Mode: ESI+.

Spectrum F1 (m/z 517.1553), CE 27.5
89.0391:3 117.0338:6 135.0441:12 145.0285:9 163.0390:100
The ion is C22H29O14+.
Assigned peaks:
  163.0390 = C9H7O3+
  145.0285 = C9H5O2+
  135.0441 = C8H7O2+
  117.0338 = C8H5O+

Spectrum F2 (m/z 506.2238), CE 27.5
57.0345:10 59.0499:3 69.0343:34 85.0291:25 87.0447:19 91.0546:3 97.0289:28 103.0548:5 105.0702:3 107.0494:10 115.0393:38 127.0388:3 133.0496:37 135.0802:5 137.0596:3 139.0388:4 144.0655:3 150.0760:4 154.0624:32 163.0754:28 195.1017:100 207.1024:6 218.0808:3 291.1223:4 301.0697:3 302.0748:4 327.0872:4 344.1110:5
Likely formula C22H32O12 ([M+NH4]+, ion C22H36NO12+).
Structure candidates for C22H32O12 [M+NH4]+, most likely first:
  C=CCc1cc(OC)c(OC2OC(COC3OCC(O)(CO)C3O)C(O)C(O)C2O)c(OC)c1 (in silico) (19%)
  something else (81%)
Assigned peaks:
  207.1024 = C12H15O3+
  195.1017 = C11H15O3+
  163.0754 = C10H11O2+
  154.0624 = C8H10O3+•
  135.0802 = C9H11O+
  133.0496 = C5H9O4+
  115.0393 = C5H7O3+
  107.0494 = C7H7O+
  103.0548 = C8H7+
  97.0289 = C5H5O2+
  87.0447 = C4H7O2+
  85.0291 = C4H5O2+
  69.0343 = C4H5O+
  57.0345 = C3H5O+

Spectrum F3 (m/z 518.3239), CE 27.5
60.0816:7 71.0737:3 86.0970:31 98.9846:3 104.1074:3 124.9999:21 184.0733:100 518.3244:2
Lipid: LPC 18:3 (C26H48NO7P, [M+H]+). The chain is known only by its carbons and double bonds.
Assigned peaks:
  518.3244 = C26H49NO7P+ precursor
  184.0733 = C5H15NO4P+
  124.9999 = C2H6O4P+
  86.0970 = C5H12N+
  60.0816 = C3H10N+

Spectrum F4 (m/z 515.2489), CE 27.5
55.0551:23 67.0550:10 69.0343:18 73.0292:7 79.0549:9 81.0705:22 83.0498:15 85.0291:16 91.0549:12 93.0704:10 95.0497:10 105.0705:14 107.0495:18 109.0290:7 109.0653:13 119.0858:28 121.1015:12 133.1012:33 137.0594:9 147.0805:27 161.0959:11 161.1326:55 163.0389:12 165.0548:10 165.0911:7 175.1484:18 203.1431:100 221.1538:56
Likely formula C25H38O11 ([M+H]+, ion C25H39O11+).
Assigned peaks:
  221.1538 = C14H21O2+
  203.1431 = C14H19O+
  175.1484 = C13H19+
  165.0911 = C10H13O2+
  165.0548 = C9H9O3+
  163.0389 = C9H7O3+
  161.1326 = C12H17+
  161.0959 = C11H13O+
  147.0805 = C10H11O+
  137.0594 = C8H9O2+
  133.1012 = C10H13+
  121.1015 = C9H13+
  119.0858 = C9H11+
  109.0653 = C7H9O+
  109.0290 = C6H5O2+
  107.0495 = C7H7O+
  105.0705 = C8H9+
  95.0497 = C6H7O+
  93.0704 = C7H9+
  91.0549 = C7H7+
  85.0291 = C4H5O2+
  83.0498 = C5H7O+
  81.0705 = C6H9+
  79.0549 = C6H7+
  73.0292 = C3H5O2+
  69.0343 = C4H5O+
  67.0550 = C5H7+
  55.0551 = C4H7+

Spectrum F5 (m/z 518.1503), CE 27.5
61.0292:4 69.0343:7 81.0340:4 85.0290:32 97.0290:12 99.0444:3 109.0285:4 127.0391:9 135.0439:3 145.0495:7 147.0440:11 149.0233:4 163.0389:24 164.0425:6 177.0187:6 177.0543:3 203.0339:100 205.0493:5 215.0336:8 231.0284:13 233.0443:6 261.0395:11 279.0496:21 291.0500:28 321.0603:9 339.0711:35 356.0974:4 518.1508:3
Likely formula C21H24O14 ([M+NH4]+, ion C21H28NO14+).
Assigned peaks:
  518.1508 = C21H28NO14+ precursor
  339.0711 = C15H15O9+
  321.0603 = C15H13O8+
  291.0500 = C14H11O7+
  279.0496 = C13H11O7+
  261.0395 = C13H9O6+
  233.0443 = C12H9O5+
  231.0284 = C12H7O5+
  215.0336 = C12H7O4+
  205.0493 = C11H9O4+
  203.0339 = C11H7O4+
  177.0187 = C9H5O4+
  163.0389 = C9H7O3+
  147.0440 = C9H7O2+
  145.0495 = C6H9O4+
  127.0391 = C6H7O3+
  97.0290 = C5H5O2+
  85.0290 = C4H5O2+
  69.0343 = C4H5O+

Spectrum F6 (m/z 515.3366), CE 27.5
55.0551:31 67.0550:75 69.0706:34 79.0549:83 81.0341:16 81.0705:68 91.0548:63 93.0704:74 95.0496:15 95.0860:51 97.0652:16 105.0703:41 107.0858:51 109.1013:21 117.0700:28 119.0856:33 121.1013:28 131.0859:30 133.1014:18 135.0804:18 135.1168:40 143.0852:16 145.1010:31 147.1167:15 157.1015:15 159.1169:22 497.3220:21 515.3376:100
The ion is C31H47O6+.
Assigned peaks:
  515.3376 = C31H47O6+ precursor
  159.1169 = C12H15+
  157.1015 = C12H13+
  147.1167 = C11H15+
  145.1010 = C11H13+
  143.0852 = C11H11+
  135.1168 = C10H15+
  135.0804 = C9H11O+
  133.1014 = C10H13+
  131.0859 = C10H11+
  121.1013 = C9H13+
  119.0856 = C9H11+
  117.0700 = C9H9+
  109.1013 = C8H13+
  107.0858 = C8H11+
  105.0703 = C8H9+
  97.0652 = C6H9O+
  95.0860 = C7H11+
  95.0496 = C6H7O+
  93.0704 = C7H9+
  91.0548 = C7H7+
  81.0705 = C6H9+
  81.0341 = C5H5O+
  79.0549 = C6H7+
  69.0706 = C5H9+
  67.0550 = C5H7+
  55.0551 = C4H7+

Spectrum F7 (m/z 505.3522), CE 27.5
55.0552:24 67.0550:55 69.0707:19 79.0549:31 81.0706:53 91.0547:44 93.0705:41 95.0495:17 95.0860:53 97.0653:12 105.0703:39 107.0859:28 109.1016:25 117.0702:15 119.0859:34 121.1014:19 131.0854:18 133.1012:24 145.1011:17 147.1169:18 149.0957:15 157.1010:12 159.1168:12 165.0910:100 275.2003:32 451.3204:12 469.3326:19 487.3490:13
The ion is C30H49O6+.
Assigned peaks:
  469.3326 = C30H45O4+ loss of 2 H2O
  451.3204 = C30H43O3+ loss of 3 H2O
  275.2003 = C18H27O2+
  165.0910 = C10H13O2+
  159.1168 = C12H15+
  157.1010 = C12H13+
  149.0957 = C10H13O+
  147.1169 = C11H15+
  145.1011 = C11H13+
  133.1012 = C10H13+
  131.0854 = C10H11+
  121.1014 = C9H13+
  119.0859 = C9H11+
  117.0702 = C9H9+
  109.1016 = C8H13+
  107.0859 = C8H11+
  105.0703 = C8H9+
  97.0653 = C6H9O+
  95.0860 = C7H11+
  95.0495 = C6H7O+
  93.0705 = C7H9+
  91.0547 = C7H7+
  81.0706 = C6H9+
  79.0549 = C6H7+
  69.0707 = C5H9+
  67.0550 = C5H7+
  55.0552 = C4H7+

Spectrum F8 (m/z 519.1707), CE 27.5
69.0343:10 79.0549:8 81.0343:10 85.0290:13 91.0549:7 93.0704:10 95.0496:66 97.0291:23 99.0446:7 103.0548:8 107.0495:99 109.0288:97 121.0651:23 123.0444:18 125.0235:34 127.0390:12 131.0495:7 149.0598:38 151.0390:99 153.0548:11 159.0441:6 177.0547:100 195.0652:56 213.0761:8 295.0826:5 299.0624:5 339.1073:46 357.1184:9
The ion is C22H31O14+.
Assigned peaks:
  357.1184 = C16H21O9+
  339.1073 = C16H19O8+
  299.0624 = C9H15O11+
  295.0826 = C14H15O7+
  213.0761 = C10H13O5+
  195.0652 = C10H11O4+
  177.0547 = C10H9O3+
  159.0441 = C10H7O2+
  153.0548 = C8H9O3+
  151.0390 = C8H7O3+
  149.0598 = C9H9O2+
  131.0495 = C9H7O+
  127.0390 = C6H7O3+
  125.0235 = C6H5O3+
  123.0444 = C7H7O2+
  121.0651 = C8H9O+
  109.0288 = C6H5O2+
  107.0495 = C7H7O+
  103.0548 = C8H7+
  99.0446 = C5H7O2+
  97.0291 = C5H5O2+
  95.0496 = C6H7O+
  93.0704 = C7H9+
  91.0549 = C7H7+
  85.0290 = C4H5O2+
  81.0343 = C5H5O+
  79.0549 = C6H7+
  69.0343 = C4H5O+

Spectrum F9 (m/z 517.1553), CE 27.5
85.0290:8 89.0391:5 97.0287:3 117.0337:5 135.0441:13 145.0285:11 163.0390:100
The ion is C22H29O14+.
Assigned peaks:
  163.0390 = C9H7O3+
  145.0285 = C9H5O2+
  135.0441 = C8H7O2+
  117.0337 = C8H5O+
  89.0391 = C7H5+
  85.0290 = C4H5O2+

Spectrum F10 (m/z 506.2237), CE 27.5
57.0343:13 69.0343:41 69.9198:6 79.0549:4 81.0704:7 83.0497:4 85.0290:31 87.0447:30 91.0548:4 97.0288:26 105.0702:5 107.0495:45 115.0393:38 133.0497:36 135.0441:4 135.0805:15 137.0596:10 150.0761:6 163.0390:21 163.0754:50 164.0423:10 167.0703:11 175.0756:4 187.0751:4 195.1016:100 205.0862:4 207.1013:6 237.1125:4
Likely formula C22H32O12 ([M+NH4]+, ion C22H36NO12+).
Structure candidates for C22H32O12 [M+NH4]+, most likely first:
  C=CCc1cc(OC)c(OC2OC(COC3OCC(O)(CO)C3O)C(O)C(O)C2O)c(OC)c1 (in silico) (19%)
  something else (81%)
Assigned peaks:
  237.1125 = C13H17O4+
  207.1013 = C12H15O3+
  205.0862 = C12H13O3+
  195.1016 = C11H15O3+
  187.0751 = C12H11O2+
  167.0703 = C9H11O3+
  163.0754 = C10H11O2+
  163.0390 = C9H7O3+
  150.0761 = C5H12NO4+
  137.0596 = C8H9O2+
  135.0805 = C9H11O+
  133.0497 = C5H9O4+
  115.0393 = C5H7O3+
  107.0495 = C7H7O+
  105.0702 = C8H9+
  97.0288 = C5H5O2+
  91.0548 = C7H7+
  87.0447 = C4H7O2+
  85.0290 = C4H5O2+
  81.0704 = C6H9+
  79.0549 = C6H7+
  69.0343 = C4H5O+
  57.0343 = C3H5O+

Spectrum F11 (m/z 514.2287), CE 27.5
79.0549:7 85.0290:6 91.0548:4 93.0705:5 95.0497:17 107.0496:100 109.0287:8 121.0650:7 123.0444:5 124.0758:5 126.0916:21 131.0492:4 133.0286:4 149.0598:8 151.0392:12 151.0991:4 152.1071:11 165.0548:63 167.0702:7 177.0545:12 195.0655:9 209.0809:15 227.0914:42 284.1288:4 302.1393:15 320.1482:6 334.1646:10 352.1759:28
Likely formula C24H35NO11 ([M+H]+, ion C24H36NO11+).
Assigned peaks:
  352.1759 = C18H26NO6+
  334.1646 = C18H24NO5+
  302.1393 = C17H20NO4+
  227.0914 = C11H15O5+
  209.0809 = C11H13O4+
  195.0655 = C10H11O4+
  177.0545 = C10H9O3+
  167.0702 = C9H11O3+
  165.0548 = C9H9O3+
  152.1071 = C9H14NO+
  151.0392 = C8H7O3+
  149.0598 = C9H9O2+
  133.0286 = C8H5O2+
  126.0916 = C7H12NO+
  124.0758 = C7H10NO+
  123.0444 = C7H7O2+
  121.0650 = C8H9O+
  109.0287 = C6H5O2+
  107.0496 = C7H7O+
  95.0497 = C6H7O+
  93.0705 = C7H9+
  91.0548 = C7H7+
  85.0290 = C4H5O2+
  79.0549 = C6H7+

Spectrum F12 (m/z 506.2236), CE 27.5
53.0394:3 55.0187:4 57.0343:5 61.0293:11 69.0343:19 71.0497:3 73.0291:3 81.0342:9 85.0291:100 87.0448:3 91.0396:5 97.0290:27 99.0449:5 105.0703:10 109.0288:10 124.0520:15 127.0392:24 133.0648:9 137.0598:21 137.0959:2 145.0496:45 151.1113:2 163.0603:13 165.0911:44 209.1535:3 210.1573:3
Level 3: related to the [M+NH4]+ ion of Glucopyranoside, 2-hydroxy-4-(2-propen-1-yl)phenyl 6-O-beta-D-glucopyranosyl-, CC=Cc1ccc(OC2OC(COC3OC(CO)C(O)C(O)C3O)C(O)C(O)C2O)c(O)c1, with +CH2 (+14.0157 Da). Formula C22H32O12, [M+NH4]+. Reads as one more CH2 (methylated form or homolog). The link is tentative.
Assigned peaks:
  165.0911 = C10H13O2+
  163.0603 = C6H11O5+
  145.0496 = C6H9O4+
  137.0959 = C9H13O+
  137.0598 = C8H9O2+
  133.0648 = C9H9O+
  127.0392 = C6H7O3+
  124.0520 = C7H8O2+•
  109.0288 = C6H5O2+
  105.0703 = C8H9+
  99.0449 = C5H7O2+
  97.0290 = C5H5O2+
  91.0396 = C3H7O3+
  87.0448 = C4H7O2+
  85.0291 = C4H5O2+
  81.0342 = C5H5O+
  73.0291 = C3H5O2+
  71.0497 = C4H7O+
  69.0343 = C4H5O+
  61.0293 = C2H5O2+
  57.0343 = C3H5O+
  55.0187 = C3H3O+
  53.0394 = C4H5+

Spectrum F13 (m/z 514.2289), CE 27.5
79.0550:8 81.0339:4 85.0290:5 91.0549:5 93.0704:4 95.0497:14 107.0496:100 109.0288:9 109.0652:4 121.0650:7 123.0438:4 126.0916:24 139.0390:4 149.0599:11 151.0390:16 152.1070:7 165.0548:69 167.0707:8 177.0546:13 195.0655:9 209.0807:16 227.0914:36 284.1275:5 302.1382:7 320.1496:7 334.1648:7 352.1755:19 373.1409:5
Likely formula C24H35NO11 ([M+H]+, ion C24H36NO11+).
Assigned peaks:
  352.1755 = C18H26NO6+
  334.1648 = C18H24NO5+
  320.1496 = C17H22NO5+
  227.0914 = C11H15O5+
  209.0807 = C11H13O4+
  195.0655 = C10H11O4+
  177.0546 = C10H9O3+
  167.0707 = C9H11O3+
  165.0548 = C9H9O3+
  152.1070 = C9H14NO+
  151.0390 = C8H7O3+
  149.0599 = C9H9O2+
  139.0390 = C7H7O3+
  126.0916 = C7H12NO+
  123.0438 = C7H7O2+
  121.0650 = C8H9O+
  109.0288 = C6H5O2+
  107.0496 = C7H7O+
  95.0497 = C6H7O+
  93.0704 = C7H9+
  91.0549 = C7H7+
  85.0290 = C4H5O2+
  79.0550 = C6H7+

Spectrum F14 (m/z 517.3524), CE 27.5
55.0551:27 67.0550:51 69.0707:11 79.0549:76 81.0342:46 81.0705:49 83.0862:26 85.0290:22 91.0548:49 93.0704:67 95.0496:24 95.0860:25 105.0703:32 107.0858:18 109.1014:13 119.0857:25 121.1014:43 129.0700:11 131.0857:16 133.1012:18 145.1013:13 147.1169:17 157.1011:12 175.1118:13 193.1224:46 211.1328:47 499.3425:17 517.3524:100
The ion is C31H49O6+.
Assigned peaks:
  517.3524 = C31H49O6+ precursor
  499.3425 = C31H47O5+ loss of H2O
  211.1328 = C12H19O3+
  193.1224 = C12H17O2+
  175.1118 = C12H15O+
  157.1011 = C12H13+
  147.1169 = C11H15+
  145.1013 = C11H13+
  133.1012 = C10H13+
  131.0857 = C10H11+
  129.0700 = C10H9+
  121.1014 = C9H13+
  119.0857 = C9H11+
  109.1014 = C8H13+
  107.0858 = C8H11+
  105.0703 = C8H9+
  95.0860 = C7H11+
  95.0496 = C6H7O+
  93.0704 = C7H9+
  91.0548 = C7H7+
  85.0290 = C4H5O2+
  83.0862 = C6H11+
  81.0705 = C6H9+
  81.0342 = C5H5O+
  79.0549 = C6H7+
  69.0707 = C5H9+
  67.0550 = C5H7+
  55.0551 = C4H7+

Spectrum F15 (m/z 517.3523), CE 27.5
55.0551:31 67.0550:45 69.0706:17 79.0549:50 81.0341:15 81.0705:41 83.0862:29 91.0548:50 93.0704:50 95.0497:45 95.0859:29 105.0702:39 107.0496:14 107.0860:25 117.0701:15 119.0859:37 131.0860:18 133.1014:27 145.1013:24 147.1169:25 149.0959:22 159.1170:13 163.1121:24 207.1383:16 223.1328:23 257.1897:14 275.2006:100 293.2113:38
The ion is C31H49O6+.
Assigned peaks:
  293.2113 = C18H29O3+
  275.2006 = C18H27O2+
  257.1897 = C18H25O+
  223.1328 = C13H19O3+
  207.1383 = C13H19O2+
  163.1121 = C11H15O+
  159.1170 = C12H15+
  149.0959 = C10H13O+
  147.1169 = C11H15+
  145.1013 = C11H13+
  133.1014 = C10H13+
  131.0860 = C10H11+
  119.0859 = C9H11+
  117.0701 = C9H9+
  107.0860 = C8H11+
  107.0496 = C7H7O+
  105.0702 = C8H9+
  95.0859 = C7H11+
  95.0497 = C6H7O+
  93.0704 = C7H9+
  91.0548 = C7H7+
  83.0862 = C6H11+
  81.0705 = C6H9+
  81.0341 = C5H5O+
  79.0549 = C6H7+
  69.0706 = C5H9+
  67.0550 = C5H7+
  55.0551 = C4H7+

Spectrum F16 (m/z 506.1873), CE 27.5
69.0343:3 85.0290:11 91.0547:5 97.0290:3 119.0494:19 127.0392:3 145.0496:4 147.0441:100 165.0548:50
Likely formula C21H28O13 ([M+NH4]+, ion C21H32NO13+).
Structure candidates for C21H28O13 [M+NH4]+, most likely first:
  O=C(C=Cc1ccc(OC2OC(CO)C(O)C(O)C2O)cc1)OC1OC(CO)C(O)C(O)C1O (in silico) (20%)
  something else (80%)
Assigned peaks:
  165.0548 = C9H9O3+
  147.0441 = C9H7O2+
  145.0496 = C6H9O4+
  119.0494 = C8H7O+
  91.0547 = C7H7+
  85.0290 = C4H5O2+

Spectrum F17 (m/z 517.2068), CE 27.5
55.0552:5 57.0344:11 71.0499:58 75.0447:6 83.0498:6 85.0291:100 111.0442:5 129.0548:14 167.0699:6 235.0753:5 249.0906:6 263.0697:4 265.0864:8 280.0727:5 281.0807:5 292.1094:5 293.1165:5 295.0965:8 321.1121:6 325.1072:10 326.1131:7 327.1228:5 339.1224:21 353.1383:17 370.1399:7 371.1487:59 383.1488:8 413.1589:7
The ion is C27H33O10+.
Assigned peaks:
  383.1488 = C22H23O6+
  371.1487 = C21H23O6+
  353.1383 = C21H21O5+
  339.1224 = C20H19O5+
  327.1228 = C19H19O5+
  325.1072 = C19H17O5+
  321.1121 = C20H17O4+
  295.0965 = C18H15O4+
  281.0807 = C17H13O4+
  265.0864 = C17H13O3+
  249.0906 = C17H13O2+
  235.0753 = C16H11O2+
  167.0699 = C9H11O3+
  129.0548 = C6H9O3+
  111.0442 = C6H7O2+
  85.0291 = C4H5O2+
  83.0498 = C5H7O+
  75.0447 = C3H7O2+
  71.0499 = C4H7O+
  57.0344 = C3H5O+
  55.0552 = C4H7+

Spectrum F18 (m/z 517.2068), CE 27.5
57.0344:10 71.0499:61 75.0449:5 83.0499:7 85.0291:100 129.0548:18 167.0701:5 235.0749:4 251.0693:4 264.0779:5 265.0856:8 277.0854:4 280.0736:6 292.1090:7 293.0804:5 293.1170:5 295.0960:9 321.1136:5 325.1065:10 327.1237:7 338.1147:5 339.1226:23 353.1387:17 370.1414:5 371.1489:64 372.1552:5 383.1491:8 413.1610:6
The ion is C27H33O10+.
Assigned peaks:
  413.1610 = C23H25O7+
  383.1491 = C22H23O6+
  371.1489 = C21H23O6+
  353.1387 = C21H21O5+
  339.1226 = C20H19O5+
  327.1237 = C19H19O5+
  321.1136 = C20H17O4+
  293.1170 = C19H17O3+
  265.0856 = C17H13O3+
  235.0749 = C16H11O2+
  167.0701 = C9H11O3+
  129.0548 = C6H9O3+
  85.0291 = C4H5O2+
  83.0499 = C5H7O+
  75.0449 = C3H7O2+
  71.0499 = C4H7O+
  57.0344 = C3H5O+

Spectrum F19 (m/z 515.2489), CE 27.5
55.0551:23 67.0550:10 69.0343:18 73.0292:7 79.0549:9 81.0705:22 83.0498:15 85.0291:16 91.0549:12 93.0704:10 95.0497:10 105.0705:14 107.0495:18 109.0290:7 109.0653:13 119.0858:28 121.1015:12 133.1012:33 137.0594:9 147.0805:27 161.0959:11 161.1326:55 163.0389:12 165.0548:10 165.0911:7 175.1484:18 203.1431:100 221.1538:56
Likely formula C25H38O11 ([M+H]+, ion C25H39O11+).
Assigned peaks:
  221.1538 = C14H21O2+
  203.1431 = C14H19O+
  175.1484 = C13H19+
  165.0911 = C10H13O2+
  165.0548 = C9H9O3+
  163.0389 = C9H7O3+
  161.1326 = C12H17+
  161.0959 = C11H13O+
  147.0805 = C10H11O+
  137.0594 = C8H9O2+
  133.1012 = C10H13+
  121.1015 = C9H13+
  119.0858 = C9H11+
  109.0653 = C7H9O+
  109.0290 = C6H5O2+
  107.0495 = C7H7O+
  105.0705 = C8H9+
  95.0497 = C6H7O+
  93.0704 = C7H9+
  91.0549 = C7H7+
  85.0291 = C4H5O2+
  83.0498 = C5H7O+
  81.0705 = C6H9+
  79.0549 = C6H7+
  73.0292 = C3H5O2+
  69.0343 = C4H5O+
  67.0550 = C5H7+
  55.0551 = C4H7+

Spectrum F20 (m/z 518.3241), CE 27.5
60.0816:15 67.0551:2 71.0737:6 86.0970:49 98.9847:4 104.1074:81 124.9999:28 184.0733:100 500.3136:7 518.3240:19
LPC 18:3, C26H48NO7P, [M+H]+; lysophosphatidylcholine by its class-specific fragments. Double-bond position and branching are not determined.
Assigned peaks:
  518.3240 = C26H49NO7P+ precursor
  500.3136 = C26H47NO6P+ loss of H2O
  184.0733 = C5H15NO4P+
  124.9999 = C2H6O4P+
  104.1074 = C5H14NO+
  98.9847 = H4O4P+
  86.0970 = C5H12N+
  60.0816 = C3H10N+

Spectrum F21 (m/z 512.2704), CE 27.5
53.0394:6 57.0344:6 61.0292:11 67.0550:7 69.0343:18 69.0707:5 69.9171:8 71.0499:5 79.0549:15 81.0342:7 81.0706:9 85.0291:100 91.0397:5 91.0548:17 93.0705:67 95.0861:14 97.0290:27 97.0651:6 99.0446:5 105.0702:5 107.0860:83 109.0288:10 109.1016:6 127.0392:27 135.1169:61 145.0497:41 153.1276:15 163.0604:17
Likely formula C22H38O12 ([M+NH4]+, ion C22H42NO12+).
Assigned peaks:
  163.0604 = C6H11O5+
  153.1276 = C10H17O+
  145.0497 = C6H9O4+
  135.1169 = C10H15+
  127.0392 = C6H7O3+
  109.1016 = C8H13+
  109.0288 = C6H5O2+
  107.0860 = C8H11+
  105.0702 = C8H9+
  99.0446 = C5H7O2+
  97.0651 = C6H9O+
  97.0290 = C5H5O2+
  95.0861 = C7H11+
  93.0705 = C7H9+
  91.0548 = C7H7+
  91.0397 = C3H7O3+
  85.0291 = C4H5O2+
  81.0706 = C6H9+
  81.0342 = C5H5O+
  79.0549 = C6H7+
  71.0499 = C4H7O+
  69.0707 = C5H9+
  69.0343 = C4H5O+
  67.0550 = C5H7+
  61.0292 = C2H5O2+
  57.0344 = C3H5O+
  53.0394 = C4H5+

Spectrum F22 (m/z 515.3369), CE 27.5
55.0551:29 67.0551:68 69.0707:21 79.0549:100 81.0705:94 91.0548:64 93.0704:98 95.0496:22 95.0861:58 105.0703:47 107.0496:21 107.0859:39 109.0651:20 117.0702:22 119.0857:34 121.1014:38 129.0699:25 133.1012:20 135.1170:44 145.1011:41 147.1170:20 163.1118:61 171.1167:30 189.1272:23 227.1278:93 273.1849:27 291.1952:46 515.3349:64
The ion is C31H47O6+.
Assigned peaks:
  515.3349 = C31H47O6+ precursor
  291.1952 = C18H27O3+
  273.1849 = C18H25O2+
  227.1278 = C12H19O4+
  189.1272 = C13H17O+
  171.1167 = C13H15+
  163.1118 = C11H15O+
  147.1170 = C11H15+
  145.1011 = C11H13+
  135.1170 = C10H15+
  133.1012 = C10H13+
  129.0699 = C10H9+
  121.1014 = C9H13+
  119.0857 = C9H11+
  117.0702 = C9H9+
  109.0651 = C7H9O+
  107.0859 = C8H11+
  107.0496 = C7H7O+
  105.0703 = C8H9+
  95.0861 = C7H11+
  95.0496 = C6H7O+
  93.0704 = C7H9+
  91.0548 = C7H7+
  81.0705 = C6H9+
  79.0549 = C6H7+
  69.0707 = C5H9+
  67.0551 = C5H7+
  55.0551 = C4H7+

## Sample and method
Organism listed for the study: Lonicera japonica
MS platform: Q Exactive
Dataset: Reference metabolome of Lonicera japonica, several tissues, redundant spectra removed
